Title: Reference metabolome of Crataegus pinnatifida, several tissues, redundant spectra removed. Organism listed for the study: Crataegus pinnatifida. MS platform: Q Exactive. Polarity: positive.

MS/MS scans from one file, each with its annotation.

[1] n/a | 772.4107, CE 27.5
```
• 87.044: 1.00 C4H7O2+
• 373.236: 0.56 C23H33O4+
• 85.029: 0.48 C4H5O2+
• 337.215: 0.32
• 355.226: 0.32 C23H31O3+
• 85.065: 0.30 C5H9O+
• 83.050: 0.16 C5H7O+
• 433.258: 0.13 C25H37O6+
• 111.044: 0.11 C6H7O2+
• 129.054: 0.09 C6H9O3+
• 143.070: 0.09 C7H11O3+
• 99.044: 0.08 C5H7O2+
• 105.070: 0.08 C8H9+
• 55.055: 0.08 C4H7+
• 59.050: 0.07 C3H7O+
• 161.132: 0.07 C12H17+
• 93.070: 0.07 C7H9+
• 159.117: 0.07 C12H15+
• 119.086: 0.06 C9H11+
• 145.101: 0.06 C11H13+
• 69.034: 0.06 C4H5O+
• 131.086: 0.06 C10H11+
• 81.070: 0.06 C6H9+
• 229.122: 0.06 C15H17O2+
• 147.117: 0.05 C11H15+
• 227.107: 0.05 C15H15O2+
• 91.055: 0.05 C7H7+
• 107.086: 0.05 C8H11+
```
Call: Ion C38H62NO15+, likely [M+NH4]+ of C38H58O15; structure open. Class: Steroids and steroid derivatives.

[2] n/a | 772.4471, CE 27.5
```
• 99.081: 1.00 C6H11O+
• 81.070: 0.98 C6H9+
• 85.029: 0.64 C4H5O2+
• 97.029: 0.21 C5H5O2+
• 145.049: 0.14 C6H9O4+
• 127.039: 0.13 C6H7O3+
• 69.034: 0.12 C4H5O+
• 79.055: 0.08 C6H7+
• 271.205: 0.07
• 253.195: 0.06 C19H25+
• 61.029: 0.06 C2H5O2+
• 81.034: 0.06 C5H5O+
• 109.029: 0.06 C6H5O2+
• 157.101: 0.05 C12H13+
• 133.101: 0.05 C10H13+
• 159.117: 0.05 C12H15+
• 413.303: 0.04
• 163.060: 0.04 C6H11O5+
• 95.086: 0.04 C7H11+
• 145.101: 0.04 C11H13+
```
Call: Ion C39H66NO14+, likely [M+NH4]+ of C39H62O14; structure open.

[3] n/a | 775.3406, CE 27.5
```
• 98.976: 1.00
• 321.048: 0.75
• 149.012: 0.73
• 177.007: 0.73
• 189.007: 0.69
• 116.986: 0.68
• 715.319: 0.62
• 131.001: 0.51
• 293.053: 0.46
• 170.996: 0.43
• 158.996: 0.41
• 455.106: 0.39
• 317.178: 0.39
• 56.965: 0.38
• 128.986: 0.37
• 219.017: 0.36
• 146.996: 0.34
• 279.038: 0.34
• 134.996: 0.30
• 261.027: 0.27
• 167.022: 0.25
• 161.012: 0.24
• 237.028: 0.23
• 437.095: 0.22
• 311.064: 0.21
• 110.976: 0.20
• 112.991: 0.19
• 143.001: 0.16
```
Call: Unassigned.

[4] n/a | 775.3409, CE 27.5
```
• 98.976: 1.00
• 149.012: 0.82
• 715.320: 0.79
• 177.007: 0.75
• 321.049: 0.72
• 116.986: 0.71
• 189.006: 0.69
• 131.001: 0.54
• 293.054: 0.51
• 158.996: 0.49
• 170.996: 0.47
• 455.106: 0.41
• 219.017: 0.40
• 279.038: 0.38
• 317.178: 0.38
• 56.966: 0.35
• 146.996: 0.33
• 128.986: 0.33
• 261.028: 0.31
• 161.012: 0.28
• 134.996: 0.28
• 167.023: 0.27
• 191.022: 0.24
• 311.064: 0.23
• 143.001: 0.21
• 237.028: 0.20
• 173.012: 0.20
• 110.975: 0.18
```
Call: No annotation.

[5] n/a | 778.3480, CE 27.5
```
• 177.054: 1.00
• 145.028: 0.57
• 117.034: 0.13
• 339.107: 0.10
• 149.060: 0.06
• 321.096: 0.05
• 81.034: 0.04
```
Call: Unassigned.

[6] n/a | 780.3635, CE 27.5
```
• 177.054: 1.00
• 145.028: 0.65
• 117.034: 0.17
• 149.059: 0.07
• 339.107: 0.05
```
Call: No annotation.

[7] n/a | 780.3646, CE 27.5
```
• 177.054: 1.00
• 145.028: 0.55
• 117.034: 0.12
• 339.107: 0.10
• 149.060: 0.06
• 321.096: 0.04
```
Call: Not annotated.

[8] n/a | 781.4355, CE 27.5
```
• 95.086: 1.00 C7H11+
• 457.330: 0.73 C29H45O4+
• 411.325: 0.63 C28H43O2+
• 85.029: 0.57 C4H5O2+
• 246.242: 0.57
• 393.314: 0.33
• 735.430: 0.31 C40H63O12+ (CH2O2 lost)
• 97.029: 0.18 C5H5O2+
• 119.086: 0.18 C9H11+
• 203.143: 0.17 C14H19O+
• 69.034: 0.16 C4H5O+
• 175.148: 0.15 C13H19+
• 81.070: 0.15 C6H9+
• 107.086: 0.15 C8H11+
• 105.070: 0.12 C8H9+
• 93.070: 0.12 C7H9+
• 133.101: 0.12 C10H13+
• 109.101: 0.11 C8H13+
• 135.117: 0.11 C10H15+
• 247.246: 0.11
• 67.055: 0.11 C5H7+
• 127.039: 0.10 C6H7O3+
• 121.101: 0.10 C9H13+
• 145.050: 0.09 C6H9O4+
• 145.101: 0.09 C11H13+
• 421.310: 0.09 C29H41O2+
• 159.117: 0.08 C12H15+
• 147.117: 0.08 C11H15+
```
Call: Ion C41H65O14+, likely [M+H]+ of C41H64O14; structure open.

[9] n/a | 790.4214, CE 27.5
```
• 85.029: 1.00 C4H5O2+
• 69.034: 0.62 C4H5O+
• 97.029: 0.60 C5H5O2+
• 115.039: 0.45 C5H7O3+
• 133.049: 0.36 C5H9O4+
• 87.044: 0.34 C4H7O2+
• 299.236: 0.29
• 145.049: 0.23 C6H9O4+
• 281.226: 0.22 C21H29+
• 57.034: 0.19 C3H5O+
• 127.039: 0.17 C6H7O3+
• 161.132: 0.15 C12H17+
• 81.070: 0.10 C6H9+
• 325.112: 0.09
• 163.060: 0.09 C6H11O5+
• 105.070: 0.09 C8H9+
• 159.117: 0.09 C12H15+
• 131.085: 0.08 C10H11+
• 149.132: 0.08 C11H17+
• 109.028: 0.08 C6H5O2+
• 85.065: 0.08 C5H9O+
• 95.086: 0.08 C7H11+
• 107.086: 0.08 C8H11+
• 81.034: 0.08 C5H5O+
• 147.116: 0.08 C11H15+
• 295.102: 0.08 C11H19O9+
• 317.247: 0.07 C21H33O2+
• 171.117: 0.07 C13H15+
```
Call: Ion C38H64NO16+, likely [M+NH4]+ of C38H60O16; structure open. Class: Steroids and steroid derivatives.
Ranked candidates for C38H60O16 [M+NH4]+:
- CC(=O)C1CCC2C3CC=C4CC(OC5OC(COC6OCC(O)(CO)C6O)C(O)C(O)C5OC5OC(CO)C(O)C(O)C5O)CCC4(C)C3CCC12C (in silico), p=0.19
- CC(=O)C1=CCC2C3CCC4CC(OC5OC(CO)C(O)C(O)C5OC5OC(CO)C(OC6OCC(O)C(O)C6O)C(O)C5O)CCC4(C)C3CCC12C, p=0.05
- none of these, p=0.76

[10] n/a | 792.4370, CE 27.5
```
• 283.241: 1.00 C21H31+
• 69.034: 0.56 C4H5O+
• 85.029: 0.54 C4H5O2+
• 97.029: 0.46 C5H5O2+
• 115.039: 0.40 C5H7O3+
• 133.101: 0.37 C10H13+
• 81.070: 0.36 C6H9+
• 159.117: 0.34 C12H15+
• 87.044: 0.33 C4H7O2+
• 133.049: 0.32 C5H9O4+
• 301.252: 0.31
• 95.086: 0.27 C7H11+
• 93.070: 0.22 C7H9+
• 105.070: 0.22 C8H9+
• 147.117: 0.20 C11H15+
• 145.101: 0.20 C11H13+
• 121.101: 0.19 C9H13+
• 149.132: 0.19 C11H17+
• 187.148: 0.18 C14H19+
• 109.101: 0.17 C8H13+
• 173.132: 0.17 C13H17+
• 161.132: 0.17 C12H17+
• 107.086: 0.17 C8H11+
• 57.034: 0.16 C3H5O+
• 131.085: 0.13 C10H11+
• 135.117: 0.13 C10H15+
• 119.086: 0.12 C9H11+
• 145.049: 0.10 C6H9O4+
```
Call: Ion C38H66NO16+, likely [M+NH4]+ of C38H62O16; structure open.

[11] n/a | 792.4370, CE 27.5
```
• 283.241: 1.00 C21H31+
• 69.034: 0.56 C4H5O+
• 85.029: 0.54 C4H5O2+
• 97.029: 0.46 C5H5O2+
• 115.039: 0.40 C5H7O3+
• 133.101: 0.37 C10H13+
• 81.070: 0.36 C6H9+
• 159.117: 0.34 C12H15+
• 87.044: 0.33 C4H7O2+
• 133.049: 0.32 C5H9O4+
• 301.252: 0.31
• 95.086: 0.27 C7H11+
• 93.070: 0.22 C7H9+
• 105.070: 0.22 C8H9+
• 147.117: 0.20 C11H15+
• 145.101: 0.20 C11H13+
• 121.101: 0.19 C9H13+
• 149.132: 0.19 C11H17+
• 187.148: 0.18 C14H19+
• 109.101: 0.17 C8H13+
• 173.132: 0.17 C13H17+
• 161.132: 0.17 C12H17+
• 107.086: 0.17 C8H11+
• 57.034: 0.16 C3H5O+
• 131.085: 0.13 C10H11+
• 135.117: 0.13 C10H15+
• 119.086: 0.12 C9H11+
• 145.049: 0.10 C6H9O4+
```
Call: Ion C38H66NO16+, likely [M+NH4]+ of C38H62O16; structure open. Class: Steroids and steroid derivatives.

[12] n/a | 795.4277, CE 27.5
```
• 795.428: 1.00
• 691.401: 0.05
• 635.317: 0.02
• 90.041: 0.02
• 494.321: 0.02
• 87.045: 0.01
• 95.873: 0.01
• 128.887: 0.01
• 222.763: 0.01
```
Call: Unknown.

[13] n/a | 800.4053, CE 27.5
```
• 85.029: 1.00 C4H5O2+
• 127.039: 0.81 C6H7O3+
• 391.247: 0.58 C23H35O5+
• 95.049: 0.57 C6H7O+
• 113.060: 0.55 C6H9O2+
• 97.029: 0.53 C5H5O2+
• 69.034: 0.52 C4H5O+
• 107.086: 0.44 C8H11+
• 373.237: 0.43 C23H33O4+
• 109.029: 0.42 C6H5O2+
• 87.008: 0.41 C3H3O3+
• 81.034: 0.41 C5H5O+
• 361.112: 0.41
• 145.049: 0.40 C6H9O4+
• 231.050: 0.40 C9H11O7+
• 145.101: 0.33 C11H13+
• 159.028: 0.33 C6H7O5+
• 105.018: 0.32 C3H5O4+
• 97.065: 0.30 C6H9O+
• 67.055: 0.26 C5H7+
• 337.215: 0.22 C23H29O2+
• 355.226: 0.22
• 99.044: 0.21 C5H7O2+
• 131.085: 0.21 C10H11+
• 79.055: 0.20 C6H7+
• 173.096: 0.19 C12H13O+
• 105.070: 0.17 C8H9+
• 71.050: 0.17 C4H7O+
```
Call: Ion C39H62NO16+, likely [M+NH4]+ of C39H58O16; structure open.

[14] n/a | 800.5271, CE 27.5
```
• 86.097: 1.00 C5H12N+
• 120.081: 0.39 C8H10N+
• 84.081: 0.23 C5H10N+
• 199.180: 0.17 C11H23N2O+
• 227.176: 0.13 C12H23N2O2+
• 782.517: 0.12 C42H68N7O7+ (H2O lost)
• 154.159: 0.11 C10H20N+
• 185.128: 0.10 C9H17N2O2+
• 157.134: 0.10 C8H17N2O+
• 800.529: 0.10 precursor
• 166.086: 0.05 C9H12NO2+
• 233.165: 0.05 C14H21N2O+
• 298.212: 0.05 C15H28N3O3+
• 231.149: 0.05 C14H19N2O+
• 267.243: 0.04 C16H31N2O+
```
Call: Ion C42H70N7O8+, likely [M+H]+ of C42H69N7O8; structure open.

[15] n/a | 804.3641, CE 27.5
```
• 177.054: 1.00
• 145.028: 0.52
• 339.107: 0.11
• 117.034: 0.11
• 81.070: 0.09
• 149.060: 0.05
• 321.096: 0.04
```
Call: No annotation.

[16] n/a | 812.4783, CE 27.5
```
• 85.029: 1.00 C4H5O2+
• 453.336: 0.76 C30H45O3+
• 97.029: 0.37 C5H5O2+
• 407.331: 0.35 C29H43O+
• 425.341: 0.31 C29H45O2+
• 107.086: 0.30 C8H11+
• 227.179: 0.28 C17H23+
• 69.034: 0.26 C4H5O+
• 157.101: 0.24 C12H13+
• 245.189: 0.22 C17H25O+
• 435.326: 0.21 C30H43O2+
• 95.086: 0.21 C7H11+
• 145.049: 0.20 C6H9O4+
• 159.117: 0.18 C12H15+
• 171.117: 0.18 C13H15+
• 121.101: 0.17 C9H13+
• 127.039: 0.17 C6H7O3+
• 119.086: 0.17 C9H11+
• 177.163: 0.15 C13H21+
• 145.101: 0.15 C11H13+
• 339.232: 0.14 C23H31O2+
• 109.101: 0.12 C8H13+
• 81.070: 0.12 C6H9+
• 133.101: 0.12 C10H13+
• 253.195: 0.11 C19H25+
• 213.163: 0.11
• 471.352: 0.11
• 161.132: 0.11 C12H17+
```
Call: Ion C42H70NO14+, likely [M+NH4]+ of C42H66O14; structure open.

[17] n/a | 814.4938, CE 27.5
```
• 85.029: 1.00 C4H5O2+
• 229.195: 0.75 C17H25+
• 247.205: 0.43 C17H27O+
• 97.029: 0.36 C5H5O2+
• 107.086: 0.30 C8H11+
• 121.101: 0.30 C9H13+
• 159.117: 0.28 C12H15+
• 119.086: 0.26 C9H11+
• 95.086: 0.26 C7H11+
• 69.034: 0.25 C4H5O+
• 145.049: 0.22 C6H9O4+
• 409.349: 0.21
• 135.117: 0.21 C10H15+
• 173.132: 0.21 C13H17+
• 127.039: 0.20 C6H7O3+
• 455.350: 0.19
• 133.101: 0.19 C10H13+
• 109.101: 0.18 C8H13+
• 81.070: 0.17 C6H9+
• 105.070: 0.17 C8H9+
• 175.148: 0.17 C13H19+
• 161.132: 0.16 C12H17+
• 145.101: 0.16 C11H13+
• 93.070: 0.15 C7H9+
• 147.117: 0.15 C11H15+
• 179.142: 0.13 C12H19O+
• 123.117: 0.13 C9H15+
• 437.341: 0.13 C30H45O2+
```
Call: Ion C42H72NO14+, likely [M+NH4]+ of C42H68O14; structure open.
Ranked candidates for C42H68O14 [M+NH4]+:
- CC1(C)CCC2(C(=O)OC3OC(CO)C(OC4OC(CO)C(O)C(O)C4O)C(O)C3O)C(O)CC3(C)C(=CCC4C5(C)CCC(O)C(C)(C)C5CCC43C)C2C1, p=0.06
- CC1(C)CCC2(C(=O)O)CCC3(C)C(=CCC4C5(C)CCC(OC6OC(CO)C(O)C(O)C6OC6OC(CO)C(O)C(O)C6O)C(C)(CO)C5CCC43C)C2C1, p=0.05
- none of these, p=0.89

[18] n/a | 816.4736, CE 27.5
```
• 411.325: 1.00 C28H43O2+
• 457.330: 0.37 C29H45O4+
• 393.314: 0.26 C28H41O+
• 95.086: 0.22 C7H11+
• 85.029: 0.22 C4H5O2+
• 109.101: 0.17 C8H13+
• 135.117: 0.13 C10H15+
• 107.086: 0.13 C8H11+
• 121.101: 0.11 C9H13+
• 119.086: 0.10 C9H11+
• 81.070: 0.09 C6H9+
• 187.148: 0.09 C14H19+
• 159.117: 0.08 C12H15+
• 145.101: 0.08 C11H13+
• 93.070: 0.08 C7H9+
• 147.117: 0.08 C11H15+
• 97.029: 0.07 C5H5O2+
• 105.070: 0.07 C8H9+
• 133.101: 0.06 C10H13+
• 69.034: 0.06 C4H5O+
• 173.132: 0.06 C13H17+
• 241.194: 0.06 C18H25+
• 149.132: 0.05 C11H17+
• 161.133: 0.05 C12H17+
• 123.117: 0.05 C9H15+
• 67.055: 0.05 C5H7+
• 127.039: 0.05 C6H7O3+
• 229.195: 0.05 C17H25+
```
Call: Ion C41H70NO15+, likely [M+NH4]+ of C41H66O15; structure open.

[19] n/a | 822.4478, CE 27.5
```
• 85.029: 1.00 C4H5O2+
• 145.049: 0.35 C6H9O4+
• 97.029: 0.26 C5H5O2+
• 127.039: 0.22 C6H7O3+
• 69.034: 0.15 C4H5O+
• 163.060: 0.14 C6H11O5+
• 325.112: 0.12 C12H21O10+
• 109.029: 0.09 C6H5O2+
• 301.252: 0.08 C21H33O+
• 61.029: 0.08 C2H5O2+
• 81.034: 0.07 C5H5O+
• 283.241: 0.05
• 91.039: 0.05 C3H7O3+
• 99.044: 0.05 C5H7O2+
• 57.034: 0.04 C3H5O+
```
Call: Ion C39H68NO17+, likely [M+NH4]+ of C39H64O17; structure open.

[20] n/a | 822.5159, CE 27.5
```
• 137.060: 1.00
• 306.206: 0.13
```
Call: No annotation.
